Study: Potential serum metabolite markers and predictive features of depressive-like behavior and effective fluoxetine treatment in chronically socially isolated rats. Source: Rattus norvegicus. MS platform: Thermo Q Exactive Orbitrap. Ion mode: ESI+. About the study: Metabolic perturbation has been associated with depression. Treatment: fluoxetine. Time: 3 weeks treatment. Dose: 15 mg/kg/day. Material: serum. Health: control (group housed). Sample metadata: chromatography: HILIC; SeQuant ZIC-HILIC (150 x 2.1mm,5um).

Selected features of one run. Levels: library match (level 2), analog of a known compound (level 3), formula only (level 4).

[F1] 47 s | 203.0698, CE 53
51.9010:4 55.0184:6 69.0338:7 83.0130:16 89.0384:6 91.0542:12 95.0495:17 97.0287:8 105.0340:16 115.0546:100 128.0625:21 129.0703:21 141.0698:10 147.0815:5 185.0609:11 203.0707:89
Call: Ion formula C12H11O3+; adduct and structure open.
Fragment ions: 55.0184 C3H3O+; 69.0338 C4H5O+; 83.0130 C4H3O2+; 89.0384 C7H5+; 91.0542 C7H7+; 95.0495 C6H7O+; 97.0287 C5H5O2+; 105.0340 C7H5O+; 115.0546 C9H7+; 128.0625 C10H8+•; 129.0703 C10H9+; 141.0698 C11H9+; 147.0815 C10H11O+; 185.0609 C12H9O2+; 203.0707 precursor

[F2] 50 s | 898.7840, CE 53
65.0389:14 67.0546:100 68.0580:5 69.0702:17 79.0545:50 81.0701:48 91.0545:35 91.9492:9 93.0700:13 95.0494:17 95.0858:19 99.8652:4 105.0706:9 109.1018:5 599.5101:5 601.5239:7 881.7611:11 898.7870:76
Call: C57H104NO6+; most likely C57H100O6 as [M+NH4]+. No structure assigned. Class: Glycerolipids.
Fragment ions: 65.0389 C5H5+; 67.0546 C5H7+; 69.0702 C5H9+; 79.0545 C6H7+; 81.0701 C6H9+; 91.0545 C7H7+; 93.0700 C7H9+; 95.0494 C6H7O+; 95.0858 C7H11+; 105.0706 C8H9+; 109.1018 C8H13+; 881.7611 C57H101O6+; 898.7870 precursor

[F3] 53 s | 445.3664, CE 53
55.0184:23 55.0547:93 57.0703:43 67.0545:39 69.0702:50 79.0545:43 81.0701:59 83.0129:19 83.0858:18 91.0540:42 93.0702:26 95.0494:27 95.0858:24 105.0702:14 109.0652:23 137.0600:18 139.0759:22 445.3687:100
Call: Ion formula C29H49O3+; adduct and structure open.
Fragment ions: 55.0184 C3H3O+; 55.0547 C4H7+; 57.0703 C4H9+; 67.0545 C5H7+; 69.0702 C5H9+; 79.0545 C6H7+; 81.0701 C6H9+; 83.0129 C4H3O2+; 83.0858 C6H11+; 91.0540 C7H7+; 93.0702 C7H9+; 95.0494 C6H7O+; 95.0858 C7H11+; 105.0702 C8H9+; 109.0652 C7H9O+; 137.0600 C8H9O2+; 139.0759 C8H11O2+; 445.3687 precursor

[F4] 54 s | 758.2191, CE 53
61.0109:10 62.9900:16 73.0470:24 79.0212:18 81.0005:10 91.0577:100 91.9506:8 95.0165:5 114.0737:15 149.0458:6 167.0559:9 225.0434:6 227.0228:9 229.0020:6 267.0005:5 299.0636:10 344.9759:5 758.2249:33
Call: No confident match or formula.

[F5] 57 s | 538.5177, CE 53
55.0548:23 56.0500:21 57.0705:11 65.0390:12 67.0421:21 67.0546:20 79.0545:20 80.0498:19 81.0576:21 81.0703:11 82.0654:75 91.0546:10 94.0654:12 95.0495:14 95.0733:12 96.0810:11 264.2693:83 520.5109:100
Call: C34H68NO3+; most likely C34H67NO3 as [M+H]+. No structure assigned. Class: Sphingolipids.
Fragment ions: 55.0548 C4H7+; 56.0500 C3H6N+; 57.0705 C4H9+; 65.0390 C5H5+; 67.0546 C5H7+; 79.0545 C6H7+; 80.0498 C5H6N+; 81.0703 C6H9+; 82.0654 C5H8N+; 91.0546 C7H7+; 94.0654 C6H8N+; 95.0495 C6H7O+; 96.0810 C6H10N+; 264.2693 C18H34N+; 520.5109 C34H66NO2+

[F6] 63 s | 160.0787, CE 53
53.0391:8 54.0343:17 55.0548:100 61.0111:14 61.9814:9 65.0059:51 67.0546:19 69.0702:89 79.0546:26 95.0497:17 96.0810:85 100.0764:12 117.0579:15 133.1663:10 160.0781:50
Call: Ion formula C7H14NOS+; adduct and structure open.
Fragment ions: 53.0391 C4H5+; 54.0343 C3H4N+; 55.0548 C4H7+; 61.0111 C2H5S+; 65.0059 CH5OS+; 67.0546 C5H7+; 69.0702 C5H9+; 79.0546 C6H7+; 95.0497 C6H7O+; 96.0810 C6H10N+; 100.0764 C5H10NO+; 160.0781 precursor

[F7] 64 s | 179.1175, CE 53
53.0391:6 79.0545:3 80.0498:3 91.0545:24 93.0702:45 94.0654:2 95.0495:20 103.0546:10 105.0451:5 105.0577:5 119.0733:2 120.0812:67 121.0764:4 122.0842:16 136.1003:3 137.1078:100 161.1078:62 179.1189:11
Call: Ion formula C10H15N2O+; adduct and structure open. Class: Benzene and substituted derivatives.
Fragment ions: 53.0391 C4H5+; 91.0545 C7H7+; 93.0702 C7H9+; 95.0495 C6H7O+; 103.0546 C8H7+; 105.0451 C6H5N2+; 120.0812 C8H10N+; 121.0764 C7H9N2+; 137.1078 C8H13N2+; 161.1078 C10H13N2+; 179.1189 precursor

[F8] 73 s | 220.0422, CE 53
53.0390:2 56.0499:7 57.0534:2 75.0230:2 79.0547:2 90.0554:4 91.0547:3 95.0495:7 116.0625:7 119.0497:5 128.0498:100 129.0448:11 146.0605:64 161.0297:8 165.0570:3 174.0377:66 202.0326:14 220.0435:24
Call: Ion formula C11H10NO2S+; adduct and structure open.
Fragment ions: 56.0499 C3H6N+; 95.0495 C6H7O+; 119.0497 C8H7O+; 128.0498 C9H6N+; 146.0605 C9H8NO+; 174.0377 C10H8NS+; 202.0326 C11H8NOS+; 220.0435 precursor

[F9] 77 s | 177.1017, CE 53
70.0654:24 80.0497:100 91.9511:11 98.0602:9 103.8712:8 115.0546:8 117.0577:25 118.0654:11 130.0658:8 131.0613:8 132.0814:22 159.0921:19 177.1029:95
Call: Formula C10H12N2O, ion [M+H]+. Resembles N-Formylnornicotine (n1cccc(C2CCCN2C=O)c1) but not peak for peak; possibly an isomer. Compound class: Pyridines and derivatives.
Fragment ions: 70.0654 C4H8N+; 80.0497 C5H6N+; 98.0602 C5H8NO+; 115.0546 C9H7+; 117.0577 C8H7N+•; 118.0654 C8H8N+; 130.0658 C9H8N+; 131.0613 C8H7N2+; 132.0814 C9H10N+; 159.0921 C10H11N2+; 177.1029 precursor

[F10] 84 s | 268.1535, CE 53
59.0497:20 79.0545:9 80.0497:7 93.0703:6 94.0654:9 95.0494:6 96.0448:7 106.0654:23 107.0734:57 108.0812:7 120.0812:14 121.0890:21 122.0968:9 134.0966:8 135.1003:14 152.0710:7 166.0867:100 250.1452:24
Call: Tentative composition C14H22NO4+. This ion alone may not settle the call.
Fragment ions: 59.0497 C3H7O+; 79.0545 C6H7+; 80.0497 C5H6N+; 93.0703 C7H9+; 94.0654 C6H8N+; 95.0494 C6H7O+; 96.0448 C5H6NO+; 106.0654 C7H8N+; 107.0734 C7H9N+•; 108.0812 C7H10N+; 120.0812 C8H10N+; 121.0890 C8H11N+•; 122.0968 C8H12N+; 134.0966 C9H12N+; 152.0710 C8H10NO2+; 166.0867 C9H12NO2+; 250.1452 C14H20NO3+

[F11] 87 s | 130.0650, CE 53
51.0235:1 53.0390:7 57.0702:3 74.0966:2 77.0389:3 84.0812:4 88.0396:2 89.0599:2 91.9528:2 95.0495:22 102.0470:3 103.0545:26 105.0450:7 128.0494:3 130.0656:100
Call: Ion formula C9H8N+; adduct and structure open.
Fragment ions: 51.0235 C4H3+; 53.0390 C4H5+; 77.0389 C6H5+; 102.0470 C8H6+•; 103.0545 C8H7+; 130.0656 precursor

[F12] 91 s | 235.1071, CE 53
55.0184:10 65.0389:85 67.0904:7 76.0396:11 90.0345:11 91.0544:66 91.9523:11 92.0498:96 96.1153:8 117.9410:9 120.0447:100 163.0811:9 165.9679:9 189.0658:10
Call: Tentative composition C12H15N2O3+.
Fragment ions: 55.0184 C3H3O+; 65.0389 C5H5+; 76.0396 C2H6NO2+; 90.0345 C6H4N+; 91.0544 C7H7+; 92.0498 C6H6N+; 120.0447 C7H6NO+; 189.0658 C10H9N2O2+

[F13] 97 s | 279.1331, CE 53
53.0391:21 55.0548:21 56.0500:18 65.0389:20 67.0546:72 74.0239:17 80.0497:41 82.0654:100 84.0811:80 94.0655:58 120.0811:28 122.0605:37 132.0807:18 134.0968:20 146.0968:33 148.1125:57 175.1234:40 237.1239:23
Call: Ion formula C14H19N2O4+; adduct and structure open. This ion alone may not settle the call.
Fragment ions: 53.0391 C4H5+; 55.0548 C4H7+; 56.0500 C3H6N+; 65.0389 C5H5+; 67.0546 C5H7+; 74.0239 C2H4NO2+; 80.0497 C5H6N+; 82.0654 C5H8N+; 84.0811 C5H10N+; 94.0655 C6H8N+; 120.0811 C8H10N+; 122.0605 C7H8NO+; 132.0807 C9H10N+; 134.0968 C9H12N+; 146.0968 C10H12N+; 148.1125 C10H14N+; 175.1234 C11H15N2+; 237.1239 C12H17N2O3+

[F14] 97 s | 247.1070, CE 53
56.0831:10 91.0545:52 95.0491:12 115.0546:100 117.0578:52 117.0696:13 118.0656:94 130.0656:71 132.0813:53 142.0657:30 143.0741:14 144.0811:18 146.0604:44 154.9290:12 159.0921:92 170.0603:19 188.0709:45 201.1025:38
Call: Level 2: N-Acetyltryptophan | C13H14N2O3 | [M+H]+ | CC(=O)NC(Cc1c[nH]c2ccccc12)C(=O)O.
Fragment ions: 91.0545 C7H7+; 115.0546 C9H7+; 117.0578 C8H7N+•; 118.0656 C8H8N+ from *c1c[nH]c2ccccc12; 130.0656 C9H8N+ indolylmethyl (quinolinium); 132.0813 C9H10N+ from *Cc1c[nH]c2ccccc12; 142.0657 C10H8N+; 143.0741 C10H9N+•; 144.0811 C10H10N+; 146.0604 C9H8NO+; 159.0921 C10H11N2+ tryptophan immonium; 170.0603 C11H8NO+; 188.0709 C11H10NO2+ from *C(Cc1c[nH]c2ccccc12)C(=O)O

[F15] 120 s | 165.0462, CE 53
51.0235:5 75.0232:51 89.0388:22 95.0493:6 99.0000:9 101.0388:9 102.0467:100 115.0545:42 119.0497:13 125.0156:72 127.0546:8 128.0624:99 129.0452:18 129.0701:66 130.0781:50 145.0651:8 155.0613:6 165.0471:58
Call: Ion formula C10H10Cl+; adduct and structure open.
Fragment ions: 51.0235 C4H3+; 89.0388 C7H5+; 99.0000 C5H4Cl+; 101.0388 C8H5+; 102.0467 C8H6+•; 115.0545 C9H7+; 125.0156 C7H6Cl+; 129.0701 C10H9+; 130.0781 C10H10+•; 165.0471 precursor
Chance of each structure for C10H11ClO [M+H-H2O]+: 1-(4-chlorophenyl)cyclobutan-1-ol, OC1(c2ccc(Cl)cc2)CCC1 (15%); 1-(2-chlorophenyl)cyclobutan-1-ol, OC1(c2ccccc2Cl)CCC1 (5%); not listed (80%)

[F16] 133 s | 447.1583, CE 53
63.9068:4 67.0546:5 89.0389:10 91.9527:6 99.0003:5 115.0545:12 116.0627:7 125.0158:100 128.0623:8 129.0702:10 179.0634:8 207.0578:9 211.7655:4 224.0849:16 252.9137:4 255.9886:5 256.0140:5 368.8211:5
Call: Ion formula C24H29Cl2N2O2+; adduct and structure open.
Fragment ions: 67.0546 C5H7+; 89.0389 C7H5+; 99.0003 C5H4Cl+; 115.0545 C9H7+; 125.0158 C7H6Cl+; 129.0702 C10H9+; 179.0634 C11H12Cl+; 207.0578 C12H12ClO+; 224.0849 C12H15ClNO+
Chance of each structure for C12H14ClNO [2M+H]+: Norketamine, NC1(c2ccccc2Cl)CCCCC1=O (30%); not listed (70%)

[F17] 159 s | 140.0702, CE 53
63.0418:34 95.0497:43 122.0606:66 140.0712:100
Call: Ion formula C7H10NO2+; adduct and structure open.
Fragment ions: 95.0497 C6H7O+; 122.0606 C7H8NO+; 140.0712 precursor
Chance of each structure for C7H9NO2 [M+H]+: 2-oxo-3-azabicyclo[4.1.0]heptane-4-carbaldehyde, O=CC1CC2CC2C(=O)N1 (9%); deferiprone, Cc1c(O)c(=O)ccn1C (5%); 2-oxa-4-azatricyclo[3.3.0.03,7]octane-1-carbaldehyde, O=CC12CC3CC1NC3O2 (4%); not listed (82%)

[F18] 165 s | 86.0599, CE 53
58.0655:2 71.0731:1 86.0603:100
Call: Ion formula C4H8NO+; adduct and structure open. Possibly formed in the source.
Fragment ions: 58.0655 C3H8N+; 86.0603 precursor

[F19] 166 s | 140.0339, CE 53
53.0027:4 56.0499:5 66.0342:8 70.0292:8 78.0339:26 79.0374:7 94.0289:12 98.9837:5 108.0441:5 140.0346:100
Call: Ion formula C6H6NO3+; adduct and structure open.
Fragment ions: 53.0027 C3HO+; 56.0499 C3H6N+; 66.0342 C4H4N+; 70.0292 C3H4NO+; 78.0339 C5H4N+; 94.0289 C5H4NO+; 140.0346 precursor

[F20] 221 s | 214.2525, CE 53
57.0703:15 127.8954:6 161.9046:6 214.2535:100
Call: Ion formula C14H32N+; adduct and structure open. Class: Organonitrogen compounds.
Fragment ions: 57.0703 C4H9+; 214.2535 precursor

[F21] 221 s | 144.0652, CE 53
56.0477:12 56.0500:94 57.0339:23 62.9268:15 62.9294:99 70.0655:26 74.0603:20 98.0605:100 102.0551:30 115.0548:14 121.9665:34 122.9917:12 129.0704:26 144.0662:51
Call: Ion formula C6H10NO3+; adduct and structure open.
Fragment ions: 56.0500 C3H6N+; 57.0339 C3H5O+; 70.0655 C4H8N+; 74.0603 C3H8NO+; 98.0605 C5H8NO+; 102.0551 C4H8NO2+; 144.0662 precursor

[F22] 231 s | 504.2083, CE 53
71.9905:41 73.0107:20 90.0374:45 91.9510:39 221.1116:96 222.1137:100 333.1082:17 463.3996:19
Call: Not annotated.

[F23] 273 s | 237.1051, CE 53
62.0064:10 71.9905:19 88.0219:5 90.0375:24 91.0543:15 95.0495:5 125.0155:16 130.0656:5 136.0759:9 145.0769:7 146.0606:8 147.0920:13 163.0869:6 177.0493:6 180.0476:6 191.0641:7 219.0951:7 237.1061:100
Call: C12H17N2OS+; most likely C12H16N2OS as [M+H]+. No structure assigned. Class: Benzene and substituted derivatives.
Fragment ions: 62.0064 CH4NS+; 71.9905 C2H2NS+; 88.0219 C3H6NS+; 90.0375 C3H8NS+; 91.0543 C7H7+; 95.0495 C6H7O+; 130.0656 C9H8N+; 136.0759 C8H10NO+; 145.0769 C9H9N2+; 146.0606 C9H8NO+; 147.0920 C9H11N2+; 163.0869 C9H11N2O+; 177.0493 C9H9N2S+; 180.0476 C9H10NOS+; 191.0641 C10H11N2S+; 219.0951 C12H15N2S+; 237.1061 precursor
Chance of each structure for C12H16N2OS [M+H]+: 4-(5,6-dihydro-4H-1,3-thiazin-2-ylamino)-3,5-dimethylphenol, Cc1cc(O)cc(C)c1NC1=NCCCS1 (28%); Cc1cccc(CO)c1NC1=NCCCS1 (in silico) (6%); not listed (66%)

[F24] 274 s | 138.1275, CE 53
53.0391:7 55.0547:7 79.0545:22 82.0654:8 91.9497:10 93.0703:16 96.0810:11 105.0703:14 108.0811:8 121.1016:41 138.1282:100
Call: Ion formula C9H16N+; adduct and structure open.
Fragment ions: 53.0391 C4H5+; 55.0547 C4H7+; 79.0545 C6H7+; 82.0654 C5H8N+; 93.0703 C7H9+; 96.0810 C6H10N+; 108.0811 C7H10N+; 121.1016 C9H13+; 138.1282 precursor

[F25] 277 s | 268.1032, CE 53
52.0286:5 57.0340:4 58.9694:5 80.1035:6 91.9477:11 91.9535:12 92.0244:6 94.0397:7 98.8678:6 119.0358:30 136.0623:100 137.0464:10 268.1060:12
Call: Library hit: Adenosine; C10H13N5O4; [M+H]+; Nc1ncnc2c1ncn2C1OC(CO)C(O)C1O.
Fragment ions: 57.0340 C3H5O+; 92.0244 C4H2N3+; 94.0397 C4H4N3+; 119.0358 C5H3N4+; 136.0623 C5H6N5+ protonated adenine; 137.0464 C5H5N4O+; 268.1060 precursor

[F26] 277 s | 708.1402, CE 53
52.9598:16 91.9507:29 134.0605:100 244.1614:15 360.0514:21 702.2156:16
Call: No annotation.

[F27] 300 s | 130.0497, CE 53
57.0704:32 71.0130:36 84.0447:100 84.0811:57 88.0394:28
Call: Ion formula C5H8NO3+; adduct and structure open. Possibly formed in the source.
Fragment ions: 71.0130 C3H3O2+; 84.0447 C4H6NO+; 88.0394 C3H6NO2+

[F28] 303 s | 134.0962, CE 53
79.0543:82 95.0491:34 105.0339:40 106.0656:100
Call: Ion formula C9H12N+; adduct and structure open.
Fragment ions: 79.0543 C6H7+; 106.0656 C7H8N+
Chance of each structure for C9H11N [M+H]+: 1,2,3,4-Tetrahydroquinoline, c1ccc2c(c1)CCCN2 (27%); not listed (73%)

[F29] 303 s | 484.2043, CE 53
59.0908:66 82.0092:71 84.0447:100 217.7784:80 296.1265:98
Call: No confident match or formula.
